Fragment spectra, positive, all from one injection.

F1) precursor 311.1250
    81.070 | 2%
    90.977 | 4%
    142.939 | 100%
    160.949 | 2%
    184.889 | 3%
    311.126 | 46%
Unknown. RT = 20.7 min

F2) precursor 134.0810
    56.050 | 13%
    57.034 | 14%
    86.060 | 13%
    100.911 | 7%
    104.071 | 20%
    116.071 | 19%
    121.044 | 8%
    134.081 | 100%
Unknown. RT = 21.9 min

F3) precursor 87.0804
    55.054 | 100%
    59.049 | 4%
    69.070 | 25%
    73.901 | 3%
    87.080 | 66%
Ion C5H11O+, likely [M+H]+ of C5H10O; structure open. Likely class: Organooxygen compounds. Estimated probability 1.00. RT = 19.6 min.
Ranked candidates for C5H10O [M+H]+: Pentanal, CCCCC=O (0.06); 2-Pentanone, CCCC(C)=O (0.05); Isovaleraldehyde, CC(C)CC=O (0.05); none of these (0.84)
Fragment ions: 55.054 C4H7+ (CH4O lost); 59.049 C3H7O+ (C2H4 lost); 69.070 C5H9+ (H2O lost); 87.080 precursor

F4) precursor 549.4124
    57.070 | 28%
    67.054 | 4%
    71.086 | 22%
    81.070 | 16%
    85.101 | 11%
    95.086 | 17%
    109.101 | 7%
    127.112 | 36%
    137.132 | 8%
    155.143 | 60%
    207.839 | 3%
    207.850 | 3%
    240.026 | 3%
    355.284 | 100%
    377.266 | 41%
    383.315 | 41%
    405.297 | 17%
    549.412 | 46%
Ion C31H58NaO6+, likely [M+Na]+ of C31H58O6; structure open. Likely class: Glycerolipids. Estimated probability 0.95. RT = 22.1 min.
Fragment ions: 57.070 C4H9+; 67.054 C5H7+; 71.086 C5H11+; 81.070 C6H9+; 85.101 C6H13+; 95.086 C7H11+; 109.101 C8H13+; 127.112 C8H15O+; 137.132 C10H17+; 155.143 C10H19O+; 355.284 C21H39O4+; 377.266 C21H38NaO4+; 383.315 C23H43O4+; 405.297 C23H42NaO4+; 549.412 precursor

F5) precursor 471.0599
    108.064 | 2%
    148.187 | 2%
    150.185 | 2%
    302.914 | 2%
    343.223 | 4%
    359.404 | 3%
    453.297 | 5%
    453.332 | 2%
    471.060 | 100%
Unassigned. RT = 20.1 min

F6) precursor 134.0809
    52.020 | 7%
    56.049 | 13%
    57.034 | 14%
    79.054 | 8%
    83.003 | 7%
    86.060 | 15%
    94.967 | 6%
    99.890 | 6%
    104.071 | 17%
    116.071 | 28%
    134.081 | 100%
No confident match or formula. RT = 22.3 min

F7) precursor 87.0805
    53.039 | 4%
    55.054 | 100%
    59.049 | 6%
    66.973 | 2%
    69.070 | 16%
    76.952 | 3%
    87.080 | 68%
Ion C5H11O+, likely [M+H]+ of C5H10O; structure open. Likely class: Organooxygen compounds. Estimated probability 1.00. RT = 20.2 min.
Ranked candidates for C5H10O [M+H]+: Pentanal, CCCCC=O (0.06); 2-Pentanone, CCCC(C)=O (0.05); Isovaleraldehyde, CC(C)CC=O (0.05); none of these (0.84)
Fragment ions: 55.054 C4H7+ (CH4O lost); 59.049 C3H7O+ (C2H4 lost); 69.070 C5H9+ (H2O lost); 87.080 precursor

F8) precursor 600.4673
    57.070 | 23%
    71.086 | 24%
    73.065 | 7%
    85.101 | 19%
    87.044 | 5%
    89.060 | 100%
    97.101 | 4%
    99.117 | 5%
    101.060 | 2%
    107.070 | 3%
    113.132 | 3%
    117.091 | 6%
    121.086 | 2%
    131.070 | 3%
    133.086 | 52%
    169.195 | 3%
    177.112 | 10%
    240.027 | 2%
C30H62O10, seen as [M+NH4]+. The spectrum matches Polidocanol, CCCCCCCCCCCCOCCOCCOCCOCCOCCOCCOCCOCCOCCO (MSI level 2). Chain, branch and double-bond positions are not determined. Belongs to Organic oxygen compounds / Organooxygen compounds. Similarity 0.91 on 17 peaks. RT = 20.7 min.
Fragment ions: 57.070 C4H9+; 71.086 C5H11+; 73.065 C4H9O+; 85.101 C6H13+; 87.044 C4H7O2+; 89.060 C4H9O2+; 97.101 C7H13+; 99.117 C7H15+; 107.070 C4H11O3+; 113.132 C8H17+; 117.091 C6H13O2+; 131.070 C6H11O3+; 133.086 C6H13O3+; 169.195 C12H25+; 177.112 C8H17O4+

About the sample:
MS platform: Q Exactive HF
Study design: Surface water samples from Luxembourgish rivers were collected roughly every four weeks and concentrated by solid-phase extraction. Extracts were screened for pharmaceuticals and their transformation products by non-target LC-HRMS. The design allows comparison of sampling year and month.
Method: LC-HRMS Q Exactive HF, positive mode
Extract: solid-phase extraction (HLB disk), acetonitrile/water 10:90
Setting: river, Luxembourg monitoring
Material: river surface water
Study: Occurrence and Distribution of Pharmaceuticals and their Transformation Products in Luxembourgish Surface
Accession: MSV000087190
